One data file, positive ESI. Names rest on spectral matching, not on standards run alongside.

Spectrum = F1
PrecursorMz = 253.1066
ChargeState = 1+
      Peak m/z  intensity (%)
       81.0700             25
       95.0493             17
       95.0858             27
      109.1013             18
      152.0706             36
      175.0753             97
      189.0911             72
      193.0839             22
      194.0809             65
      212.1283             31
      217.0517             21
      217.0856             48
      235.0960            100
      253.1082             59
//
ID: C13H17O5+ fits the precursor and fragments; [M+H]+ of C13H16O5. Structure not assigned. tR 0.9 min.
Assigned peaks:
- 253.1082 C13H17O5+ precursor
- 235.0960 C13H15O4+ loss of H2O
- 217.0856 C13H13O3+ loss of 2 H2O
- 189.0911 C12H13O2+ loss of CH2O2 + H2O
- 175.0753 C11H11O2+ loss of C2H6O3
- 109.1013 C8H13+
- 95.0858 C7H11+
- 95.0493 C6H7O+
- 81.0700 C6H9+

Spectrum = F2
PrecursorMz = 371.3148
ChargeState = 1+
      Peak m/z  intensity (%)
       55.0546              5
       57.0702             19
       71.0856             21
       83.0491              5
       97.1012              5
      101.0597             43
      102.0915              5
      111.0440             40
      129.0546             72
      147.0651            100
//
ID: Level 2: Di(2-ethylhexyl) adipate | C22H42O4 | [M+H]+ | O=C(CCCCC(=O)OCC(CC)CCCC)OCC(CC)CCCC. tR 0.9 min.
Assigned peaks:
- 147.0651 C6H11O4+
- 129.0546 C6H9O3+
- 111.0440 C6H7O2+
- 101.0597 C5H9O2+
- 71.0856 C5H11+
- 57.0702 C4H9+ (*CCCC)
- 55.0546 C4H7+

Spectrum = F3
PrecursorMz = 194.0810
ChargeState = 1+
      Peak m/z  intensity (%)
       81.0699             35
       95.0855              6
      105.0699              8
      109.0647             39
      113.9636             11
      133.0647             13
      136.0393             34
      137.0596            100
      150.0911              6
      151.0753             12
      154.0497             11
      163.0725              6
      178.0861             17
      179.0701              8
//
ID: The ion is C10H12NO3+. Estimated probability 0.96. tR 1.0 min.
Assigned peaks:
- 154.0497 C7H8NO3+ loss of C3H4
- 151.0753 C9H11O2+ loss of HNCO
- 150.0911 C9H12NO+ loss of CO2
- 137.0596 C8H9O2+ loss of C2H3NO
- 136.0393 C7H6NO2+ loss of C3H6O
- 133.0647 C9H9O+ loss of CH3NO2
- 109.0647 C7H9O+ loss of C3H3NO2
- 105.0699 C8H9+ loss of C2H3NO3
- 95.0855 C7H11+ loss of C3HNO3
- 81.0699 C6H9+

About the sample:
Organism or sample type: Alternaria
Acquired on: Q Exactive
Study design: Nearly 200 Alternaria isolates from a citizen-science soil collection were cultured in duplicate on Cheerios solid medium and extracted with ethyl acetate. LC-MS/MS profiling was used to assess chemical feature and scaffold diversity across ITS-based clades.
Material: fungal culture extract
Time: 3 weeks
Method: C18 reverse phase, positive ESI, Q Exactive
Extract: ethyl acetate
Study: Chemical and Genetic Fungal Diversity
MassIVE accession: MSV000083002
